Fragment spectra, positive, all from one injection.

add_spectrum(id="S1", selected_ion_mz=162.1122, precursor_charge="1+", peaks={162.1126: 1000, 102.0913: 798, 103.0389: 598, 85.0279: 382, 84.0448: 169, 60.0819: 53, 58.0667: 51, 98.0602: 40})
Composition C7H16NO3+; not identified further. Eluted at 0.3 min.
Peak assignments: m/z 162.1126 precursor; m/z 103.0389 C4H7O3+ (loss of C3H9N); m/z 102.0913 C5H12NO+ (loss of C2H4O2); m/z 98.0602 C5H8NO+ (loss of C2H8O2); m/z 85.0279 C4H5O2+ (loss of C3H11NO); m/z 84.0448 C4H6NO+ (loss of C3H10O2)

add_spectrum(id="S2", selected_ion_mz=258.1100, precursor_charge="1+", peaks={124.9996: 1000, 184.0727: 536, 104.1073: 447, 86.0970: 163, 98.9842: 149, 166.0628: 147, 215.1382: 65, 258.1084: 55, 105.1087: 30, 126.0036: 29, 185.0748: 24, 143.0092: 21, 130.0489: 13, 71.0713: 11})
Glycero-3-phosphocholine, C8H20NO6P, [M+H]+, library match (level 2). SMILES [O-]P(=O)(OCC[N+](C)(C)C)OCC(O)CO. Eluted at 0.3 min.
Peak assignments: m/z 258.1084 precursor; m/z 184.0727 C5H15NO4P+ phosphocholine head group; m/z 166.0628 C5H13NO3P+ (loss of C3H8O3); m/z 124.9996 C2H6O4P+; m/z 104.1073 C5H14NO+ choline; m/z 98.9842 H4O4P+; m/z 86.0970 C5H12N+

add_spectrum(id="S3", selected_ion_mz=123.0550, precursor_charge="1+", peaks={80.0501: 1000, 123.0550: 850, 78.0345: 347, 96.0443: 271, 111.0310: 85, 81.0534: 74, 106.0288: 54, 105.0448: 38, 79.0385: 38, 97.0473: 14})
Nicotinamide, NC(=O)c1cccnc1; C6H6N2O, [M+H]+. No standard was run. Eluted at 0.3 min.
Peak assignments: m/z 123.0550 precursor; m/z 106.0288 C6H4NO+ (loss of NH3); m/z 96.0443 C5H6NO+ (loss of HCN); m/z 80.0501 C5H6N+ (loss of HNCO); m/z 78.0345 C5H4N+ (loss of CH3NO)
Possible structures for C6H6N2O [M+H]+ (probability): Nicotinamide, NC(=O)c1cccnc1 91%; something else 9%

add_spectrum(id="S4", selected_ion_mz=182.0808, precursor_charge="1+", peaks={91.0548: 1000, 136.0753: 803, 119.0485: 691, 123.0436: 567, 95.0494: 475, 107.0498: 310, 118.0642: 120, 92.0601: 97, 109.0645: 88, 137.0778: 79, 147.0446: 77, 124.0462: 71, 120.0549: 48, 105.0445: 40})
C9H11NO3, seen as [M+H]+. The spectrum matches Tyrosine, NC(Cc1ccc(O)cc1)C(=O)O (MSI level 2). The spectrum does not separate it from 3-Hydroxyphenylalanine (NC(Cc1cccc(O)c1)C(=O)O). Eluted at 0.4 min.
Peak assignments: m/z 147.0446 C9H7O2+ (loss of H2O + NH3); m/z 136.0753 C8H10NO+ (loss of CH2O2); m/z 123.0436 C7H7O2+ (loss of C2H5NO); m/z 119.0485 C8H7O+ (loss of CH5NO2); m/z 118.0642 C8H8N+ (loss of CH2O2 + H2O); m/z 109.0645 C7H9O+ (loss of C2H3NO2); m/z 107.0498 C7H7O+ (loss of C2H5NO2); m/z 95.0494 C6H7O+ (loss of C3H5NO2); m/z 91.0548 C7H7+ (loss of C2H5NO3)

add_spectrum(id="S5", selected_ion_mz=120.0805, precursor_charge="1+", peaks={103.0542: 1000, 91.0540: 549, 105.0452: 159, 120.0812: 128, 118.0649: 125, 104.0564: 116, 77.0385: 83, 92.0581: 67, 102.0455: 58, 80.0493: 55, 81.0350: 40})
Composition C8H10N+; not identified further. Eluted at 0.5 min.
Peak assignments: m/z 120.0812 precursor; m/z 103.0542 C8H7+ (loss of NH3); m/z 91.0540 C7H7+ (loss of CH3N); m/z 80.0493 C5H6N+ (loss of C3H4); m/z 77.0385 C6H5+ (loss of C2H5N)

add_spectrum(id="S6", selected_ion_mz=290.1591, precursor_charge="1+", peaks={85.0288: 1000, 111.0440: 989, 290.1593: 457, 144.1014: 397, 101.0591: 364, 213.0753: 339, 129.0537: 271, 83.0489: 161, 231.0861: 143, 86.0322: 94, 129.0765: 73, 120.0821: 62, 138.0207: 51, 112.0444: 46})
C13H23NO6, seen as [M+H]+: CAR 6:1;O2. The places of the oxygens and of any double bond are not determined. Eluted at 0.6 min.
Peak assignments: m/z 290.1593 precursor; m/z 231.0861 C10H15O6+ (loss of C3H9N); m/z 213.0753 C10H13O5+ (loss of C3H11NO); m/z 144.1014 C7H14NO2+; m/z 129.0537 C6H9O3+; m/z 111.0440 C6H7O2+; m/z 101.0591 C5H9O2+; m/z 85.0288 C4H5O2+; m/z 83.0489 C5H7O+

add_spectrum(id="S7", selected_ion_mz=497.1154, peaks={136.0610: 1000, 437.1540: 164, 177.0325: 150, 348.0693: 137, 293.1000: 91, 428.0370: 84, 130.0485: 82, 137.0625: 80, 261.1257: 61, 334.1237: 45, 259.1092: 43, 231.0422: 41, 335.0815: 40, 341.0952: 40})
Not annotated. Eluted at 0.7 min.

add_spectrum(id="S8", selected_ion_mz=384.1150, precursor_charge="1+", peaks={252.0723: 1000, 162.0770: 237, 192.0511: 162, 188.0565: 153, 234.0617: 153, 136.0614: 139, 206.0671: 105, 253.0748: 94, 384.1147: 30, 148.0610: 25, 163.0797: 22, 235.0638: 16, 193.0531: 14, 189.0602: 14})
S-N6-succinyladenosine, C14H17N5O8, [M+H]+, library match (level 2). SMILES O=C(O)CC(Nc1ncnc2c1ncn2C1OC(CO)C(O)C1O)C(=O)O. Eluted at 0.7 min.
Peak assignments: m/z 384.1147 precursor; m/z 252.0723 C9H10N5O4+; m/z 206.0671 C8H8N5O2+; m/z 192.0511 C7H6N5O2+; m/z 188.0565 C8H6N5O+; m/z 162.0770 C7H8N5+; m/z 136.0614 C5H6N5+ protonated adenine

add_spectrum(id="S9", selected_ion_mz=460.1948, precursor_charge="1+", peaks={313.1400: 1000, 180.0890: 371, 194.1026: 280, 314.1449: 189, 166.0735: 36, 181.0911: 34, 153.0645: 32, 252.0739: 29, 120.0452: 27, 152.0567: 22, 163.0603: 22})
5-methyltetrahydrofolic acid, CN1c2c(nc(N)[nH]c2=O)NCC1CNc1ccc(C(=O)NC(CCC(=O)O)C(=O)O)cc1; C20H25N7O6, [M+H]+. No standard was run. Class: Pteridines and derivatives. Eluted at 0.8 min.
Peak assignments: m/z 180.0890 C9H12N2O2+•
Possible structures for C20H25N7O6 [M+H]+ (probability): 5-methyltetrahydrofolic acid, CN1c2c(nc(N)[nH]c2=O)NCC1CNc1ccc(C(=O)NC(CCC(=O)O)C(=O)O)cc1 94%; something else 6%

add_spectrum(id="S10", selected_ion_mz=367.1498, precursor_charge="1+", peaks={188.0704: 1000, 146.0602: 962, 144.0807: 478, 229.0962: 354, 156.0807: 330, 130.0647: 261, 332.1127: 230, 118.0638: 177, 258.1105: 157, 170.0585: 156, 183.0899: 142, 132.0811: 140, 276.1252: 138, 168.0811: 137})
Tentative: 1-beta-D-Glucopyranosyl-L-tryptophan (C17H22N2O7, [M+H]+), C1(CO)OC(n2cc(CC(N)C(=O)O)c3ccccc32)C(O)C(O)C1O, or a close isomer. Eluted at 0.9 min.
Peak assignments: m/z 332.1127 C17H18NO6+ (loss of H2O + NH3); m/z 258.1105 C12H18O6+•; m/z 229.0962 C13H13N2O2+; m/z 188.0704 C11H10NO2+; m/z 168.0811 C12H10N+; m/z 156.0807 C11H10N+; m/z 146.0602 C9H8NO+; m/z 144.0807 C10H10N+; m/z 132.0811 C9H10N+; m/z 130.0647 C9H8N+

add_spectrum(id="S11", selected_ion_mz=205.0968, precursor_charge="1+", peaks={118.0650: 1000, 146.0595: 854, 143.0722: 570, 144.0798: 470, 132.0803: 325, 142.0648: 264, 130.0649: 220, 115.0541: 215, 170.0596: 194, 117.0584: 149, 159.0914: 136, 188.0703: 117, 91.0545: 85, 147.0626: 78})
C11H12N2O2, seen as [M+H]+. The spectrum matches Tryptophan, C(N)(Cc1c[nH]c2ccccc12)C(=O)O (MSI level 2). Eluted at 1.0 min.
Peak assignments: m/z 188.0703 C11H10NO2+ (loss of NH3); m/z 170.0596 C11H8NO+ (loss of H2O + NH3); m/z 159.0914 C10H11N2+ tryptophan immonium; m/z 146.0595 C9H8NO+ (loss of C2H5NO); m/z 144.0798 C10H10N+ (loss of CH3NO2); m/z 143.0722 C10H9N+•; m/z 142.0648 C10H8N+ (loss of CH5NO2); m/z 132.0803 C9H10N+ (loss of C2H3NO2); m/z 130.0649 C9H8N+ indolylmethyl (quinolinium); m/z 118.0650 C8H8N+ (loss of C3H5NO2); m/z 115.0541 C9H7+ (loss of C2H6N2O2); m/z 91.0545 C7H7+

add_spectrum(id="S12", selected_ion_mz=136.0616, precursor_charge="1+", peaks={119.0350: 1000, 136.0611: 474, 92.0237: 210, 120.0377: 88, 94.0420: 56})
Composition C5H6N5+; not identified further. Eluted at 1.1 min.
Peak assignments: m/z 136.0611 precursor; m/z 119.0350 C5H3N4+ (loss of NH3); m/z 92.0237 C4H2N3+ (loss of CH4N2)

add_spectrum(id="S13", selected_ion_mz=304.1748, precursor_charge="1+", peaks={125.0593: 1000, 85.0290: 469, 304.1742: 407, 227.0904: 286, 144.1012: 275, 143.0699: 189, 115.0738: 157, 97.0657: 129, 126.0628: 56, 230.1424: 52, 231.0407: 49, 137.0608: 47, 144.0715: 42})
Fragments are those of a acylcarnitine. Mass fits CAR 7:1;O2, C14H25NO6, as [M+H]+. Eluted at 1.1 min.
Peak assignments: m/z 304.1742 precursor; m/z 227.0904 C11H15O5+ (loss of C3H11NO); m/z 144.1012 C7H14NO2+; m/z 143.0699 C7H11O3+; m/z 125.0593 C7H9O2+; m/z 97.0657 C6H9O+; m/z 85.0290 C4H5O2+

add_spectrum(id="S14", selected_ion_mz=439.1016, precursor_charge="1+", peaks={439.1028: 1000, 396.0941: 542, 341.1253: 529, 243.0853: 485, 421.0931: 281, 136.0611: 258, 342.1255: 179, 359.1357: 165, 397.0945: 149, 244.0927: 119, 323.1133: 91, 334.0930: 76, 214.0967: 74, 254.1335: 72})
Composition C17H20N4O8P+; not identified further. Eluted at 2.4 min.
Peak assignments: m/z 439.1028 precursor; m/z 396.0941 C16H19N3O7P+ (loss of HNCO); m/z 359.1357 C17H19N4O5+ (loss of HPO3); m/z 341.1253 C17H17N4O4+ (loss of H3PO4); m/z 244.0927 C9H14N3O5+; m/z 214.0967 C12H12N3O+; m/z 136.0611 C4H10NO4+

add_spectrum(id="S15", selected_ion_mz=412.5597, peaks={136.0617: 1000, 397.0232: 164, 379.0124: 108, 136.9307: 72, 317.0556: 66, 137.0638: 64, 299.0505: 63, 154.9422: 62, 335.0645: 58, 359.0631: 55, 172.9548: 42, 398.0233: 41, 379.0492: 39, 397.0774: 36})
Unassigned. Eluted at 2.4 min.

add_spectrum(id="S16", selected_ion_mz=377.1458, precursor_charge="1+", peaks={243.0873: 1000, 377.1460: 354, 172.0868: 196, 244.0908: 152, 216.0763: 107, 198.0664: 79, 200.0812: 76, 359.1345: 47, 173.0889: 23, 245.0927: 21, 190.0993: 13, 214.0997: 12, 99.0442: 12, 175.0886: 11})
Neutral formula C17H20N4O6 ([M+H]+); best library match Riboflavin, SMILES Cc1cc2nc3c(=O)[nH]c(=O)nc-3n(CC(O)C(O)C(O)CO)c2cc1C. Eluted at 2.8 min.
Peak assignments: m/z 377.1460 precursor; m/z 359.1345 C17H19N4O5+ (loss of H2O); m/z 200.0812 C11H10N3O+; m/z 198.0664 C11H8N3O+; m/z 172.0868 C10H10N3+; m/z 99.0442 C5H7O2+

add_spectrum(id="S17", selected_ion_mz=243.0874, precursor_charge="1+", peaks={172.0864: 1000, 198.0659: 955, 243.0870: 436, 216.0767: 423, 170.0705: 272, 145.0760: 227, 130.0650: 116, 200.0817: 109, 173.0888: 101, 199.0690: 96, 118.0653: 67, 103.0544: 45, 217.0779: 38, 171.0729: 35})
Level 2: lumichrome | C12H10N4O2 | [M+H]+ | Cc1cc2nc3[nH]c(=O)[nH]c(=O)c3nc2cc1C. Eluted at 3.5 min.
Peak assignments: m/z 243.0870 precursor; m/z 216.0767 C11H10N3O2+ (loss of HCN); m/z 200.0817 C11H10N3O+ (loss of HNCO); m/z 198.0659 C11H8N3O+ (loss of CH3NO); m/z 172.0864 C10H10N3+ (loss of C2HNO2); m/z 170.0705 C10H8N3+ (loss of C2H3NO2); m/z 145.0760 C9H9N2+ (loss of C3H2N2O2); m/z 130.0650 C9H8N+; m/z 118.0653 C8H8N+; m/z 103.0544 C8H7+

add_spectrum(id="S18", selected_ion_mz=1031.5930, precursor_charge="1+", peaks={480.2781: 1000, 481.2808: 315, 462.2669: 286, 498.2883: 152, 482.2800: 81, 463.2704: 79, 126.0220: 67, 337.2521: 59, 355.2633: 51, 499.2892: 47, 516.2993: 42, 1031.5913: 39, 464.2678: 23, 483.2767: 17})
Composition C52H91N2O14S2+; not identified further. Eluted at 4.0 min.
Peak assignments: m/z 1031.5913 precursor; m/z 355.2633 C24H35O2+; m/z 126.0220 C2H8NO3S+
Possible structures for C26H45NO7S [2M+H]+ (probability): taurohyocholic acid, CC(CCC(=O)NCCS(=O)(=O)O)C1CCC2C3C(O)C(O)C4CC(O)CCC4(C)C3CCC12C 30%; something else 70%

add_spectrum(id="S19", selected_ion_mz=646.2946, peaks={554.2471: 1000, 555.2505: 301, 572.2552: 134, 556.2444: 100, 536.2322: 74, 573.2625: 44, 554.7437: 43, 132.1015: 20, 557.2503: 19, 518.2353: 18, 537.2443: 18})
No annotation. Eluted at 4.1 min.

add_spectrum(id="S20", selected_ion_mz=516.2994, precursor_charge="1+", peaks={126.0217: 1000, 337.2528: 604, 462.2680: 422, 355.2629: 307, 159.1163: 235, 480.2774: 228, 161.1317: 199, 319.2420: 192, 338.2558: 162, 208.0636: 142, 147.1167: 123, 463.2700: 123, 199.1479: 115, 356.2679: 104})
Likely formula C26H45NO7S ([M+H]+, ion C26H46NO7S+). Class: Steroids and steroid derivatives. Eluted at 4.1 min.
Peak assignments: m/z 480.2774 C26H42NO5S+ (loss of 2 H2O); m/z 462.2680 C26H40NO4S+ (loss of 3 H2O); m/z 355.2629 C24H35O2+; m/z 337.2528 C24H33O+; m/z 319.2420 C24H31+; m/z 208.0636 C7H14NO4S+; m/z 199.1479 C15H19+; m/z 161.1317 C12H17+; m/z 159.1163 C12H15+; m/z 147.1167 C11H15+; m/z 126.0217 C2H8NO3S+
Possible structures for C26H45NO7S [M+H]+ (probability): taurohyocholic acid, CC(CCC(=O)NCCS(=O)(=O)O)C1CCC2C3C(O)C(O)C4CC(O)CCC4(C)C3CCC12C 30%; CC(CCC(=O)NCCS(=O)(=O)O)C1CCC2C3(O)CCC4CC(O)CCC4(C)C3CC(O)C12C 5%; CC(CCC(=O)NCCS(=O)(=O)O)C1CCC2C3CC(O)C4CC(O)CCC4(C)C3CC(O)C12C 3%; something else 62%

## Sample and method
Organism or sample type: Mus musculus
Mass spectrometer: impact
Preparation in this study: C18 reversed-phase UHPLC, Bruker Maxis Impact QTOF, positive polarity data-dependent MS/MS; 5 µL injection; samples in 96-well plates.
Method: C18 RP-UHPLC, Bruker Maxis Impact, positive mode LC-MS/MS
